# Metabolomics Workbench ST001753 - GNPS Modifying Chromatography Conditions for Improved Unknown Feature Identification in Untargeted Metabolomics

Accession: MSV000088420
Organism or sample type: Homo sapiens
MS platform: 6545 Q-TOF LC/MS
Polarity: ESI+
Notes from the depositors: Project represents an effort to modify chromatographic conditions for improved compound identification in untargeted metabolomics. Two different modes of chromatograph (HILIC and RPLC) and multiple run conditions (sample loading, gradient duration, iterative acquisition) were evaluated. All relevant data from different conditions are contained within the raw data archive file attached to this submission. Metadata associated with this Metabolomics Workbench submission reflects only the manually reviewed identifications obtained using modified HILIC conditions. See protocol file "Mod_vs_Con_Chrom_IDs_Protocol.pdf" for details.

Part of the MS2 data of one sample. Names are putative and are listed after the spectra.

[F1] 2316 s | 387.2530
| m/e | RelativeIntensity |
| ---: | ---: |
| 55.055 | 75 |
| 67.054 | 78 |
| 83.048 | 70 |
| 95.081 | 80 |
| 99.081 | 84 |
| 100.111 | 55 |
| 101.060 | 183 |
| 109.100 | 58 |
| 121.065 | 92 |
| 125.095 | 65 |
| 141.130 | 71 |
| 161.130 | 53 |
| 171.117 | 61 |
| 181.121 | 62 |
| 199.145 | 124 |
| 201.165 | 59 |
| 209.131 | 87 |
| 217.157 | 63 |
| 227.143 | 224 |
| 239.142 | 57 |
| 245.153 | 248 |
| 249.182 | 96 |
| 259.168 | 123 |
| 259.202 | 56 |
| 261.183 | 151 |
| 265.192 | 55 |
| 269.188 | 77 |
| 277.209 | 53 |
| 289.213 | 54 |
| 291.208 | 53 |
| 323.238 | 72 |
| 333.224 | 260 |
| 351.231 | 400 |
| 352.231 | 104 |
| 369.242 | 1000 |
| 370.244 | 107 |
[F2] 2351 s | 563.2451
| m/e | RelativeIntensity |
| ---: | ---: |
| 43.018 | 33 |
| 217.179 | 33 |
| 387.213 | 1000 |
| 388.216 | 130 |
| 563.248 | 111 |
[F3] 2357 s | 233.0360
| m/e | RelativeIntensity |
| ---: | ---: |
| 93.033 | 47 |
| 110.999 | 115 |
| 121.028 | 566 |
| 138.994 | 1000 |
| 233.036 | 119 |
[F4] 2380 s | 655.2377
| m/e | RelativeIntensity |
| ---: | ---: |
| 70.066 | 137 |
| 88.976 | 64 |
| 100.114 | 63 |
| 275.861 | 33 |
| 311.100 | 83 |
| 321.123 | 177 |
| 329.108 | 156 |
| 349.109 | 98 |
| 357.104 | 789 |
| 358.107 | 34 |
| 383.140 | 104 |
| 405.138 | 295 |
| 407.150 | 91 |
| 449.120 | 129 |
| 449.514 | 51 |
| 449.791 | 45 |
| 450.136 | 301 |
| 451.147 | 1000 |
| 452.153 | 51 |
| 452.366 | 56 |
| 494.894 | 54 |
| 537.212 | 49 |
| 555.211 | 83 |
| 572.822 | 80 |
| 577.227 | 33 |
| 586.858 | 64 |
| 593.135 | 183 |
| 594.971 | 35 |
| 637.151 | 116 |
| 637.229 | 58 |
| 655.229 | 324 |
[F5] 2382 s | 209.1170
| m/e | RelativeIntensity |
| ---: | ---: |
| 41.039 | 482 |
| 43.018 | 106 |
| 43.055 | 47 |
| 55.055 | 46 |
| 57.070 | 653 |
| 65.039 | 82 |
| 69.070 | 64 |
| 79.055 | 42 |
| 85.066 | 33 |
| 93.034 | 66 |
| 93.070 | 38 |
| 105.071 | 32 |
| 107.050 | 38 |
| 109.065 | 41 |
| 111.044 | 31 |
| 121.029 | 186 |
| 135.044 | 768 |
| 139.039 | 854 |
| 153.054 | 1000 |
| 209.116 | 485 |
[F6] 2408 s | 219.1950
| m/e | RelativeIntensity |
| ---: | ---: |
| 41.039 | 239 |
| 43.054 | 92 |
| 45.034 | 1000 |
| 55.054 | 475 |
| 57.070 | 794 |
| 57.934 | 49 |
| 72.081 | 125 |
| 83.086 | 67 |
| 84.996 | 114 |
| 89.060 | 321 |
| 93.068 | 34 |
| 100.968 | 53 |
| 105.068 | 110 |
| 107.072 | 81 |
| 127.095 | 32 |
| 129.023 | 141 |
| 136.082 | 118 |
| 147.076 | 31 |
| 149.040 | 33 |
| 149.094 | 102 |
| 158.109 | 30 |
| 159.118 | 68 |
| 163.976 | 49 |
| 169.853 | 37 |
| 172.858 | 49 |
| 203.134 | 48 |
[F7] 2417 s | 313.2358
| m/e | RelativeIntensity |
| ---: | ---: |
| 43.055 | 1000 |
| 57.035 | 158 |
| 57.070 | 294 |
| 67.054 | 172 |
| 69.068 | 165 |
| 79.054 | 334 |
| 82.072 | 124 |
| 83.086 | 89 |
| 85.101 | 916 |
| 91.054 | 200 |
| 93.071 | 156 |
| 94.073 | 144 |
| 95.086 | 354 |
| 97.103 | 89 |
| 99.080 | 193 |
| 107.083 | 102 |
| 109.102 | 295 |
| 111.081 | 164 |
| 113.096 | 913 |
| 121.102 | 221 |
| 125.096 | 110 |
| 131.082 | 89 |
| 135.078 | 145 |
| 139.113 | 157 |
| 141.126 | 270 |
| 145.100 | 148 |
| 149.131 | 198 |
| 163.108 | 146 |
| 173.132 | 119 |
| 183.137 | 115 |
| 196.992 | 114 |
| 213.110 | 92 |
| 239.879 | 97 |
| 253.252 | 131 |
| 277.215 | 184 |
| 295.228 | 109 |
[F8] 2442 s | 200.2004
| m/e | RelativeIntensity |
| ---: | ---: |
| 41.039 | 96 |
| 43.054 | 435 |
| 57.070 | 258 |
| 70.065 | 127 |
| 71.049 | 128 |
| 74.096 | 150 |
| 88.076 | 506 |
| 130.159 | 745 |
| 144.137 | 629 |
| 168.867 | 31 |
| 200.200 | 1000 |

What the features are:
F1 (387.2530): The ion is C24H35O4+. Likely class: Steroids and steroid derivatives. Confidence 0.99.
Annotated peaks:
  369.242 = C24H33O3+
  351.231 = C24H31O2+
  261.183 = C17H25O2+
  259.168 = C17H23O2+
  245.153 = C16H21O2+
  239.142 = C17H19O+
  227.143 = C16H19O+
  209.131 = C16H17+
  171.117 = C13H15+
  125.095 = C8H13O+
  121.065 = C8H9O+
  109.100 = C8H13+
  101.060 = C5H9O2+
  99.081 = C6H11O+
  67.054 = C5H7+
F2 (563.2451): Ion C27H40NaO11+, likely [M+Na]+ of C27H40O11; structure open. Confidence 0.93.
Annotated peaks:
  563.248 = C27H40NaO11+ precursor
  387.213 = C21H32NaO5+
Candidates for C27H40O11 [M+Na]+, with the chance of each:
  CC12CCC(OC3OC(C(=O)O)C(O)C(O)C3O)CC1CCC1C2C(=O)CC2(C)C1CCC2(O)C(=O)CO (0.14)
  not listed (0.86)
F3 (233.0360): Ion C13H10ClO2+, likely [M+H]+ of C13H9ClO2; structure open. Likely class: Benzene and substituted derivatives.
Annotated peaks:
  233.036 = C13H10ClO2+ precursor
  138.994 = C7H4ClO+
  121.028 = C7H5O2+
  110.999 = C6H4Cl+
  93.033 = C6H5O+
Candidates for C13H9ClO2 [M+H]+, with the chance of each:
  4-Chloro-4'-hydroxybenzophenone, O=C(c1ccc(O)cc1)c1ccc(Cl)cc1 (0.07)
  (4-chlorophenyl)-(2-hydroxyphenyl)methanone, O=C(c1ccc(Cl)cc1)c1ccccc1O (0.04)
  not listed (0.89)
F4 (655.2377): Unassigned.
F5 (209.1170): The ion is C12H17O3+. Confidence 0.99.
Annotated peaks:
  209.116 = C12H17O3+ precursor
  153.054 = C8H9O3+
  139.039 = C7H7O3+
  135.044 = C8H7O2+
  121.029 = C7H5O2+
  109.065 = C7H9O+
  93.034 = C6H5O+
  79.055 = C6H7+
  69.070 = C5H9+
  65.039 = C5H5+
  57.070 = C4H9+
  55.055 = C4H7+
  43.055 = C3H7+
  43.018 = C2H3O+
  41.039 = C3H5+
F6 (219.1950): Ion C12H27O3+, likely [M+H]+ of C12H26O3; structure open. Confidence 0.93.
Annotated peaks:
  83.086 = C6H11+
  57.070 = C4H9+
  55.054 = C4H7+
  45.034 = C2H5O+
  43.054 = C3H7+
  41.039 = C3H5+
Candidates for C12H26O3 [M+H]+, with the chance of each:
  2-(2-octoxyethoxy)ethanol, CCCCCCCCOCCOCCO (0.37)
  1-[2-(2-butoxyethoxy)ethoxy]butane, CCCCOCCOCCOCCCC (0.04)
  not listed (0.59)
F7 (313.2358): The ion is C18H33O4+.
Annotated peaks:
  295.228 = C18H31O3+
  277.215 = C18H29O2+
  183.137 = C11H19O2+
  149.131 = C11H17+
  141.126 = C9H17O+
  125.096 = C8H13O+
  121.102 = C9H13+
  113.096 = C7H13O+
  111.081 = C7H11O+
  109.102 = C8H13+
  99.080 = C6H11O+
  95.086 = C7H11+
  91.054 = C7H7+
  85.101 = C6H13+
  83.086 = C6H11+
  79.054 = C6H7+
  67.054 = C5H7+
  57.070 = C4H9+
  43.055 = C3H7+
F8 (200.2004): Ion C12H26NO+, likely [M+H]+ of C12H25NO; structure open. Confidence 0.97.
Annotated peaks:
  200.200 = C12H26NO+ precursor
  144.137 = C8H18NO+
  130.159 = C8H20N+
  88.076 = C4H10NO+
  74.096 = C4H12N+
  71.049 = C4H7O+
  70.065 = C4H8N+
  57.070 = C4H9+
  43.054 = C3H7+
  41.039 = C3H5+
Candidates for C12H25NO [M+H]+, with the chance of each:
  N,N-dibutylbutanamide, CCCCN(CCCC)C(=O)CCC (0.47)
  not listed (0.53)
